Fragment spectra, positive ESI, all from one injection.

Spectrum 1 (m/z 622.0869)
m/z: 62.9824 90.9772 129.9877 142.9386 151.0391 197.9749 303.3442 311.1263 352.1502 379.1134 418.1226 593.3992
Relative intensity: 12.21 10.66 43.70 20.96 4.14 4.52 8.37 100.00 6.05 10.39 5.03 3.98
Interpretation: No confident match or formula. Retention 808 s.

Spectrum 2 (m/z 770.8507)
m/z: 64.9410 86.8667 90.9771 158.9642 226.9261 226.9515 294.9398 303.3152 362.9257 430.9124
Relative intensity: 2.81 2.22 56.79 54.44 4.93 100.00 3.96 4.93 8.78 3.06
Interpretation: No confident match or formula. Retention 814 s.

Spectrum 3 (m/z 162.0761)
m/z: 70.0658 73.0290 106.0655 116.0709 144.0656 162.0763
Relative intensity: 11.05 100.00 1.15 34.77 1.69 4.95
annotation: [C4H8N+ (loss of C2H4O4)] [C3H5O2+ (loss of C3H7NO2)] - [C5H10NO2+ (loss of CH2O2)] - [C6H12NO4+ (precursor)]
Interpretation: Ion formula C6H12NO4+; adduct and structure open. Estimated probability 0.99. Retention 823 s.

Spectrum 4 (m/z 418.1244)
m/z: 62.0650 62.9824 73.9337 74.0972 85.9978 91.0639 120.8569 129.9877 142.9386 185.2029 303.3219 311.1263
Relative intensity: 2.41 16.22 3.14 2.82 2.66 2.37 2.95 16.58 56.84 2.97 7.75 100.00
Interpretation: Not annotated. Retention 808 s.

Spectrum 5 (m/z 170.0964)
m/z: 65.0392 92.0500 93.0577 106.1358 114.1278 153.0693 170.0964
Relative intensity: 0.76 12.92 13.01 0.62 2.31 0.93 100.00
annotation: [C5H5+] [C6H6N+ (loss of C6H6)] [C6H7N+•] - - - [C12H12N+ (precursor)]
Interpretation: Ion formula C12H12N+; adduct and structure open. Estimated probability 1.00. Retention 809 s.

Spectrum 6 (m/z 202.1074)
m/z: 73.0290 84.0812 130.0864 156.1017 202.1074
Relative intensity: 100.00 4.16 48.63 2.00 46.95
annotation: [C3H5O2+] [C5H10N+] [C6H12NO2+ (loss of C3H4O2)] - [C9H16NO4+ (precursor)]
Interpretation: Ion formula C9H16NO4+; adduct and structure open. Class: Carboxylic acids and derivatives. Estimated probability 0.99. Retention 814 s.

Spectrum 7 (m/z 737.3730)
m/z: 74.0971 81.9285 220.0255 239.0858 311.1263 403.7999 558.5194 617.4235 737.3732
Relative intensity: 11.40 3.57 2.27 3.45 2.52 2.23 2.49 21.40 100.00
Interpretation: Unknown. Retention 812 s.

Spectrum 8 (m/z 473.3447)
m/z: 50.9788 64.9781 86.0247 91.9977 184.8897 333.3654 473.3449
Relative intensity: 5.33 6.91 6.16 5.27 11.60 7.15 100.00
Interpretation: Not annotated. Retention 810 s.

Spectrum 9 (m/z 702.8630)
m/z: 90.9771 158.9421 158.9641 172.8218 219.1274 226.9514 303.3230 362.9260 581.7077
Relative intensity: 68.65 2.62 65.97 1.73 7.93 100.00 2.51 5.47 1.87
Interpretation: No confident match or formula. Retention 824 s.

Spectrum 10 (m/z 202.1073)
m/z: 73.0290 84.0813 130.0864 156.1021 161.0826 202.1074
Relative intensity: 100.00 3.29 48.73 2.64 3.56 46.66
annotation: [C3H5O2+] - [C6H12NO2+ (loss of C3H4O2)] - - [C9H16NO4+ (precursor)]
Interpretation: Ion formula C9H16NO4+; adduct and structure open. Class: Carboxylic acids and derivatives. Estimated probability 0.99. Retention 809 s.

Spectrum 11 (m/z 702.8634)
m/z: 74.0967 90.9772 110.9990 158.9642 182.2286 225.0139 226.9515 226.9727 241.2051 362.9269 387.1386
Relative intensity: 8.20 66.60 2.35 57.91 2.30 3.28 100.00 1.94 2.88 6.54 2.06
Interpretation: Not annotated. Retention 814 s.

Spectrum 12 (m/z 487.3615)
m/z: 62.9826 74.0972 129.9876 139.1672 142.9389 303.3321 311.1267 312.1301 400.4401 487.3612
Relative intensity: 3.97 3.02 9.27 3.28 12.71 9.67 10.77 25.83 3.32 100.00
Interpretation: Not annotated. Retention 810 s.

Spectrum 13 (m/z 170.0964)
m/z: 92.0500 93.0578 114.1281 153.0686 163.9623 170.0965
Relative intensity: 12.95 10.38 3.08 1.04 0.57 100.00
annotation: [C6H6N+ (loss of C6H6)] [C6H7N+•] - - - [C12H12N+ (precursor)]
Interpretation: Ion formula C12H12N+; adduct and structure open. Class: Benzene and substituted derivatives. Estimated probability 1.00. Retention 815 s.

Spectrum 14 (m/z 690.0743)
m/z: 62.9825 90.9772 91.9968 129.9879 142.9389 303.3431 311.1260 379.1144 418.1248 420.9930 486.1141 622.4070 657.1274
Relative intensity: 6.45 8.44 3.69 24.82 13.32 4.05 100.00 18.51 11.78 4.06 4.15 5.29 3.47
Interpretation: No annotation. Retention 809 s.

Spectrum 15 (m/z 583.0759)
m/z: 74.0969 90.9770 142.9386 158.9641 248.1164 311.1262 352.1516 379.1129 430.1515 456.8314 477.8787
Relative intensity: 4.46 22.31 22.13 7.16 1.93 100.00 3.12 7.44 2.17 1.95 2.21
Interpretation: Not annotated. Retention 807 s.

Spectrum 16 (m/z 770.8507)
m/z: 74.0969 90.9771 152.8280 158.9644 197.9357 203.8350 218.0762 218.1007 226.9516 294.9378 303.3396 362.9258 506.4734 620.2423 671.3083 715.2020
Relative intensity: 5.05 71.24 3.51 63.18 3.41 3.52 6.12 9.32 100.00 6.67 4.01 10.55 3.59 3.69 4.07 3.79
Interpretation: Unknown. Retention 808 s.

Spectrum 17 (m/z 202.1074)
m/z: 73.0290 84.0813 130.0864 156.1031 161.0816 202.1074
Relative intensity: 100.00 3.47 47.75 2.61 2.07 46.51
annotation: [C3H5O2+] - [C6H12NO2+ (loss of C3H4O2)] - - [C9H16NO4+ (precursor)]
Interpretation: Ion formula C9H16NO4+; adduct and structure open. Class: Carboxylic acids and derivatives. Estimated probability 0.99. Retention 820 s.

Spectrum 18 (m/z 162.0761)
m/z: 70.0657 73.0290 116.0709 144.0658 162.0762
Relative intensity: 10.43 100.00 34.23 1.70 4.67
annotation: [C4H8N+ (loss of C2H4O4)] [C3H5O2+ (loss of C3H7NO2)] [C5H10NO2+ (loss of CH2O2)] - [C6H12NO4+ (precursor)]
Interpretation: Ion formula C6H12NO4+; adduct and structure open. Estimated probability 0.99. Retention 812 s.

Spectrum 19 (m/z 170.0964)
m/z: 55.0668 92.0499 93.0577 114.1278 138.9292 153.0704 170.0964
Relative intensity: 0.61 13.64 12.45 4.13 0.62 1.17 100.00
annotation: - [C6H6N+ (loss of C6H6)] [C6H7N+•] - - [C12H9+ (loss of NH3)] [C12H12N+ (precursor)]
Interpretation: Ion formula C12H12N+; adduct and structure open. Class: Benzene and substituted derivatives. Estimated probability 1.00. Retention 821 s.

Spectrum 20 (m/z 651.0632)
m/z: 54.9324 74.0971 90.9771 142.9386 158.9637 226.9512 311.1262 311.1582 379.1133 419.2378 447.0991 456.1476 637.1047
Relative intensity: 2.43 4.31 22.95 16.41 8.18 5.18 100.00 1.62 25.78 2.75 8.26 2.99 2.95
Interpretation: Not annotated. Retention 813 s.

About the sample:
Source given for the study: environmental samples
Acquired on: Q Exactive HF
Preparation in this study: Seawater extracted on PPL solid phase cartridges; algal tissue extracts; LC-MS/MS on Q Exactive HF.
Material: seawater dissolved organic matter
Extract: PPL solid phase extraction
Setting: kelp forest site 2
Water position: Mid_water
Project: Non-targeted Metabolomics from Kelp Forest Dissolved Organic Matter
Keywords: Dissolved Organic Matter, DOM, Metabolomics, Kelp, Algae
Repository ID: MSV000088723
